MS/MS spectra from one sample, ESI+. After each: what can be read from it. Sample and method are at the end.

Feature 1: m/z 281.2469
++++ (above 70% of base peak): [69.0701 [C5H9+], 83.0856 [C6H11+], 97.1012 [C7H13+]]
+++ (30-70%): [95.0855 [C7H11+], 81.0700 [C6H9+], 245.2259 [C18H29+], 111.1169 [C8H15+], 57.0703 [C4H9+], 109.1012 [C8H13+], 263.2366 [C18H31O+], 55.0547 [C4H7+], 133.1013 [C10H13+], 147.1169 [C11H15+]]
++ (10-30%): [121.1011 [C9H13+], 71.0857 [C5H11+], 135.1170 [C10H15+], 161.1324, 107.0855 [C8H11+]]
ID: Composition C18H33O2+; not identified further. RT 315 s.

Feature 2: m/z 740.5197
++++ (above 70% of base peak): [313.2728 [C19H37O3+], 599.5032 [C39H67O4+]]
+++ (30-70%): [95.0855 [C7H11+], 184.0735 [C5H15NO4P+], 57.0703 [C4H9+], 71.0858 [C5H11+], 81.0700 [C6H9+], 600.5062, 67.0545 [C5H7+], 91.0542 [C7H7+], 146.9819]
++ (10-30%): [119.0856 [C9H11+], 85.1012 [C6H13+], 69.0701 [C5H9+], 109.1025, 83.0856 [C6H11+], 105.0699 [C8H9+], 93.0699 [C7H9+]]
ID: Composition C41H75NO8P+; not identified further. RT 318 s.

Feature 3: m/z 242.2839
++++ (above 70% of base peak): [242.2839 [precursor]]
+++ (30-70%): [57.0703 [C4H9+], 71.0857 [C5H11+]]
++ (10-30%): [85.1012 [C6H13+]]
+ (below 10%): [58.0737, 72.0891, 208.8871, 69.0706, 231.9028, 83.0862, 86.1050, 233.9016, 236.8809, 190.0029, 99.1179, 95.0862, 131.9750]
ID: Composition C16H36N+; not identified further. RT 325 s.

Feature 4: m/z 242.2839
++++ (above 70% of base peak): [242.2839 [precursor]]
+++ (30-70%): [57.0703 [C4H9+], 71.0858 [C5H11+]]
++ (10-30%): [85.1012 [C6H13+]]
+ (below 10%): [72.0890, 58.0737, 86.1054, 202.1115, 69.0706, 231.9020, 208.8854]
ID: Composition C16H36N+; not identified further. RT 346 s.

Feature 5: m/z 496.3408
++++ (above 70% of base peak): [184.0735 [C5H15NO4P+], 104.1070 [C5H14NO+]]
++ (10-30%): [86.0964 [C5H12N+], 496.3402 [precursor]]
+ (below 10%): [185.0769, 124.9999 [C2H6O4P+], 478.3298 [C24H49NO6P+], 105.1104, 60.0812 [C3H10N+], 126.0219, 87.0440, 313.2732, 479.3320, 57.0702, 71.0857, 89.0597, 258.1100]
ID: lysophosphatidylcholine; LPC 16:0; C24H50NO7P; [M+H]+. RT 315 s.

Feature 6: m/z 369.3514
++++ (above 70% of base peak): [369.3513 [precursor], 147.1169 [C11H15+]]
+++ (30-70%): [161.1323 [C12H17+], 109.1012 [C8H13+], 135.1169 [C10H15+], 95.0855 [C7H11+], 81.0700 [C6H9+], 175.1481 [C13H19+]]
++ (10-30%): [83.0856 [C6H11+], 121.1012 [C9H13+], 149.1325 [C11H17+], 133.1013 [C10H13+], 123.1169 [C9H15+], 71.0858 [C5H11+], 57.0703 [C4H9+], 97.1013 [C7H13+], 69.0702 [C5H9+], 107.0855 [C8H11+]]
ID: Composition C27H45+; not identified further. Class: Steroids and steroid derivatives. RT 315 s.

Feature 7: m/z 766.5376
++++ (above 70% of base peak): [184.0733 [C5H15NO4P+]]
+++ (30-70%): [339.2889 [C21H39O3+], 95.0854 [C7H11+]]
++ (10-30%): [81.0699 [C6H9+], 625.5182 [C41H69O4+], 67.0545 [C5H7+], 69.0701 [C5H9+], 91.0541 [C7H7+], 93.0698 [C7H9+], 83.0855 [C6H11+], 86.0964 [C5H12N+], 79.0543 [C6H7+], 121.1012 [C9H13+], 119.0855 [C9H11+], 105.0698 [C8H9+], 109.1011 [C8H13+], 626.5216, 97.1011 [C7H13+]]
ID: Composition C43H77NO8P+; not identified further. RT 314 s.

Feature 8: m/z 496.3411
++++ (above 70% of base peak): [184.0734 [C5H15NO4P+], 104.1069 [C5H14NO+]]
++ (10-30%): [86.0964 [C5H12N+], 496.3398 [precursor]]
+ (below 10%): [126.0220, 185.0768, 124.9999 [C2H6O4P+], 60.0811 [C3H10N+], 105.1103, 478.3289, 87.0440, 480.2748, 479.3316, 95.0855, 313.2728, 57.0703, 159.1168, 71.0857]
ID: Lipid: LPC 16:0 (C24H50NO7P, [M+H]+). The spectrum gives chain length, not branching or attachment site. RT 342 s.

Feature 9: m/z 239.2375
++++ (above 70% of base peak): [57.0703 [C4H9+], 71.0857 [C5H11+]]
+++ (30-70%): [95.0855 [C7H11+], 85.1012 [C6H13+], 81.0700 [C6H9+], 83.0857 [C6H11+], 69.0701 [C5H9+]]
++ (10-30%): [109.1013 [C8H13+], 97.1012 [C7H13+], 67.0546 [C5H7+], 55.0547 [C4H7+], 198.2246]
+ (below 10%): [111.1180 [C8H15+], 123.1181, 60.0452, 96.0894, 58.0740, 151.1508]
ID: Composition C16H31O+; not identified further. RT 346 s.

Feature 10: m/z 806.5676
++++ (above 70% of base peak): [184.0734 [C5H15NO4P+]]
++ (10-30%): [86.0964 [C5H12N+], 146.9818]
+ (below 10%): [185.0769, 124.9999 [C2H6O4P+], 60.0811, 81.0699, 95.0854, 104.1069, 67.0545, 87.0997]
ID: [M+H]+ of PC 38:6, C46H80NO8P. RT 334 s.

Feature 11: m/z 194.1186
++++ (above 70% of base peak): [194.1178 [precursor]]
+++ (30-70%): [135.0442 [C8H7O2+]]
++ (10-30%): [58.0656 [C3H8N+], 109.9587, 113.9637]
+ (below 10%): [149.9618, 167.0708, 172.9800, 95.0501 [C6H7O+], 136.0494, 131.9761, 126.9738, 125.9657, 108.9625, 171.9616, 167.9743, 107.0503 [C7H7O+], 153.9505]
ID: Composition C11H16NO2+; not identified further. RT 320 s.
Candidates for C11H16NO2 [M]+, with the chance of each: (4-carboxyphenyl)methyl-trimethylazanium, C[N+](C)(C)Cc1ccc(C(=O)O)cc1 (22%); (3-carboxyphenyl)methyl-trimethylazanium, C[N+](C)(C)Cc1cccc(C(=O)O)c1 (6%); not listed (72%)

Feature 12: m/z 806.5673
++++ (above 70% of base peak): [184.0734 [C5H15NO4P+]]
++ (10-30%): [86.0964 [C5H12N+], 146.9818]
+ (below 10%): [185.0769, 124.9999 [C2H6O4P+], 60.0812, 95.0854, 81.0700, 67.0545, 623.4990, 104.1068, 625.5165, 87.0997]
ID: [M+H]+ of PC 38:6, C46H80NO8P. RT 324 s.

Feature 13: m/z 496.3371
++++ (above 70% of base peak): [184.0735 [C5H15NO4P+], 104.1070 [C5H14NO+]]
++ (10-30%): [86.0964 [C5H12N+], 496.3405 [precursor], 126.0221]
+ (below 10%): [185.0771, 87.0442 [C4H7O2+], 478.3278 [C24H49NO6P+], 105.1103, 124.9999 [C2H6O4P+], 60.0812, 480.2748, 479.3300, 313.2728]
ID: LPC 16:0, C24H50NO7P, [M+H]+; lysophosphatidylcholine by its class-specific fragments. RT 327 s.

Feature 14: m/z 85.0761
++++ (above 70% of base peak): [85.0760 [precursor]]
++ (10-30%): [68.0498 [C4H6N+], 58.0655 [C3H8N+], 56.0499 [C3H6N+]]
+ (below 10%): [57.0532, 57.0451 [C2H5N2+], 70.0654, 58.0295, 69.0581, 69.0705, 69.0539, 68.0249, 69.0341, 71.0607]
ID: Likely formula C4H8N2 ([M+H]+, ion C4H9N2+). RT 341 s.

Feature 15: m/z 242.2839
++++ (above 70% of base peak): [242.2839 [precursor]]
+++ (30-70%): [57.0703 [C4H9+], 71.0857 [C5H11+]]
++ (10-30%): [85.1012 [C6H13+]]
+ (below 10%): [72.0891, 86.1046, 58.0736, 69.0706]
ID: Composition C16H36N+; not identified further. RT 335 s.

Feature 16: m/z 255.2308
++++ (above 70% of base peak): [57.0703 [C4H9+], 83.0856 [C6H11+], 71.0858 [C5H11+]]
+++ (30-70%): [69.0701 [C5H9+], 95.0854 [C7H11+], 97.1013 [C7H13+], 81.0707 [C6H9+], 121.1012 [C9H13+], 149.1328, 135.1171 [C10H15+], 219.2106 [C16H27+], 85.1013 [C6H13+], 107.0854 [C8H11+], 109.1013 [C8H13+], 55.0551 [C4H7+]]
++ (10-30%): [125.0974, 163.1502, 237.2249]
ID: Composition C16H31O2+; not identified further. RT 317 s.

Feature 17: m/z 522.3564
++++ (above 70% of base peak): [184.0735 [C5H15NO4P+]]
+++ (30-70%): [104.1069 [C5H14NO+]]
++ (10-30%): [86.0964 [C5H12N+]]
+ (below 10%): [124.9999 [C2H6O4P+], 522.3550 [precursor], 185.0767, 60.0812, 105.1103, 506.3591, 504.3455, 339.2881]
ID: Level 3: LPC 18:1 | C26H52NO7P | [M+H]+. Double-bond position and branching are not determined. RT 329 s.

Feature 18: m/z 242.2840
++++ (above 70% of base peak): [242.2839 [precursor]]
+++ (30-70%): [57.0703 [C4H9+], 71.0858 [C5H11+]]
++ (10-30%): [85.1012 [C6H13+]]
+ (below 10%): [58.0736, 72.0891, 86.1054, 190.0040, 95.0864, 69.0707, 83.0859, 97.1020, 81.0705, 109.1020, 226.1823]
ID: Composition C16H36N+; not identified further. RT 315 s.

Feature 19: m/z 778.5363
++++ (above 70% of base peak): [184.0735]
+++ (30-70%): [146.9818 [C2H5NaO4P+], 86.0965 [C5H12N+]]
+ (below 10%): [595.4701, 125.0000, 81.0700 [C6H9+], 95.0854 [C7H11+], 67.0545, 596.4724, 60.0812, 719.4644, 573.4889, 93.0700, 109.1011, 69.0700, 83.0856, 778.5368 [precursor], 79.0544]
ID: Composition C42H78NNaO8P+; not identified further. Class: Glycerophospholipids. RT 327 s.

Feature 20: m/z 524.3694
++++ (above 70% of base peak): [184.0734 [C5H15NO4P+]]
+++ (30-70%): [104.1069 [C5H14NO+]]
++ (10-30%): [86.0964 [C5H12N+], 524.3705 [precursor]]
+ (below 10%): [185.0771, 124.9999 [C2H6O4P+], 105.1102, 60.0812 [C3H10N+], 506.3599 [C26H53NO6P+], 186.0776, 507.3616]
ID: LPC 18:0, C26H54NO7P, [M+H]+; lysophosphatidylcholine by its class-specific fragments. RT 328 s.

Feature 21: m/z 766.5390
++++ (above 70% of base peak): [184.0735 [C5H15NO4P+]]
++ (10-30%): [339.2891 [C21H39O3+], 86.0964 [C5H12N+], 625.5185 [C41H69O4+], 95.0855 [C7H11+], 81.0700 [C6H9+], 67.0545 [C5H7+], 146.9818]
+ (below 10%): [69.0701 [C5H9+], 91.0542 [C7H7+], 626.5220, 93.0698 [C7H9+], 83.0856 [C6H11+], 119.0856 [C9H11+], 109.1012 [C8H13+], 121.1012 [C9H13+], 79.0544 [C6H7+], 105.0699 [C8H9+]]
ID: Composition C43H77NO8P+; not identified further. Class: Glycerophospholipids. RT 346 s.

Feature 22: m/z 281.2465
++++ (above 70% of base peak): [69.0701 [C5H9+], 83.0856 [C6H11+], 97.1012 [C7H13+]]
+++ (30-70%): [95.0855 [C7H11+], 245.2260 [C18H29+], 81.0700 [C6H9+], 57.0703 [C4H9+], 109.1013 [C8H13+], 263.2362 [C18H31O+], 133.1030, 55.0547 [C4H7+], 231.9034, 242.2839, 111.1169 [C8H15+], 67.0545 [C5H7+], 119.0855 [C9H11+], 71.0858 [C5H11+], 107.0856 [C8H11+]]
ID: Composition C18H33O2+; not identified further. RT 326 s.

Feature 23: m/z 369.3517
++++ (above 70% of base peak): [369.3513 [precursor], 147.1169 [C11H15+]]
+++ (30-70%): [161.1324 [C12H17+], 109.1012 [C8H13+], 95.0855 [C7H11+], 135.1169 [C10H15+], 81.0699 [C6H9+]]
++ (10-30%): [83.0856 [C6H11+], 184.0734, 175.1481 [C13H19+], 121.1012 [C9H13+], 123.1169 [C9H15+], 149.1327 [C11H17+], 97.1012 [C7H13+], 107.0855 [C8H11+], 69.0701 [C5H9+], 71.0857 [C5H11+], 133.1013 [C10H13+]]
ID: The ion is best explained as C27H45+. RT 326 s.

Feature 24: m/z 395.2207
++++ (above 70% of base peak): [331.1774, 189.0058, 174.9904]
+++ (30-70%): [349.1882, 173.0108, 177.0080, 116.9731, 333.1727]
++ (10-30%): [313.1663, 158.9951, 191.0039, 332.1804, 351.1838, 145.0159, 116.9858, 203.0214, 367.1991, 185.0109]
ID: No confident match or formula. RT 335 s.

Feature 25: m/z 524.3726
++++ (above 70% of base peak): [184.0734 [C5H15NO4P+], 104.1069 [C5H14NO+]]
++ (10-30%): [86.0964 [C5H12N+], 524.3711 [precursor]]
+ (below 10%): [185.0770, 124.9999 [C2H6O4P+], 105.1102, 60.0811 [C3H10N+], 506.3594 [C26H53NO6P+], 341.3059, 186.0783, 87.0997, 258.1100, 57.0702]
ID: Fragments are those of a lysophosphatidylcholine. Mass fits LPC 18:0, C26H54NO7P, as [M+H]+. RT 317 s.

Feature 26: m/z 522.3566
++++ (above 70% of base peak): [184.0734 [C5H15NO4P+]]
+++ (30-70%): [104.1069 [C5H14NO+]]
++ (10-30%): [86.0964 [C5H12N+]]
+ (below 10%): [124.9999 [C2H6O4P+], 522.3548 [precursor], 60.0812 [C3H10N+], 185.0768, 105.1102, 504.3463, 506.3610, 258.1085]
ID: Lipid: LPC 18:1 (C26H52NO7P, [M+H]+). RT 318 s.

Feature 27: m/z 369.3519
++++ (above 70% of base peak): [69.0701 [C5H9+], 95.0855 [C7H11+], 83.0856 [C6H11+], 97.1012 [C7H13+], 109.1012 [C8H13+], 369.3514 [precursor]]
+++ (30-70%): [81.0700 [C6H9+], 111.1168 [C8H15+], 147.1169 [C11H15+], 57.0703 [C4H9+], 135.1169 [C10H15+], 71.0858 [C5H11+], 161.1324 [C12H17+], 149.1325 [C11H17+], 123.1168 [C9H15+], 261.2571 [C19H33+], 85.1012 [C6H13+], 121.1012 [C9H13+]]
ID: Composition C27H45+; not identified further. RT 336 s.

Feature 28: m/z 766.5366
++++ (above 70% of base peak): [184.0734 [C5H15NO4P+]]
+++ (30-70%): [339.2890 [C21H39O3+]]
++ (10-30%): [625.5181, 95.0854 [C7H11+], 81.0699 [C6H9+], 67.0545 [C5H7+], 69.0701 [C5H9+], 91.0541 [C7H7+], 83.0856 [C6H11+], 93.0698 [C7H9+], 119.0856 [C9H11+], 626.5217, 79.0543 [C6H7+], 121.1012 [C9H13+], 86.0964 [C5H12N+], 105.0699 [C8H9+], 109.1012 [C8H13+], 97.1011 [C7H13+]]
ID: Composition C43H77NO8P+; not identified further. Class: Glycerophospholipids. RT 325 s.

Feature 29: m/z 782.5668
++++ (above 70% of base peak): [184.0733]
+++ (30-70%): [146.9818 [C2H5NaO4P+]]
++ (10-30%): [86.0964 [C5H12N+]]
+ (below 10%): [124.9998, 95.0854, 599.5004, 185.0769, 57.0703, 81.0699, 83.0855, 60.0811, 71.0857, 109.1012, 69.0701, 723.4927, 67.0545, 97.1011, 600.5035]
ID: Composition C42H82NNaO8P+; not identified further. RT 315 s.

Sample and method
Species: Mus musculus
Acquired on: Q-Exactive
Preparation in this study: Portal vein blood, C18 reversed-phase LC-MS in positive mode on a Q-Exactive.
Sample: material: portal vein blood; medium: high-fat diet; method: C18 reversed-phase, positive mode, Q-Exactive; time: 4 weeks; genotype: LDLR knockout; latitude and longitude as deposited: 32.84 N, 117.26 W; treatment: air (control)
Dataset: Mouse Blood Metabolites
Keywords: Mouse, Blood
MassIVE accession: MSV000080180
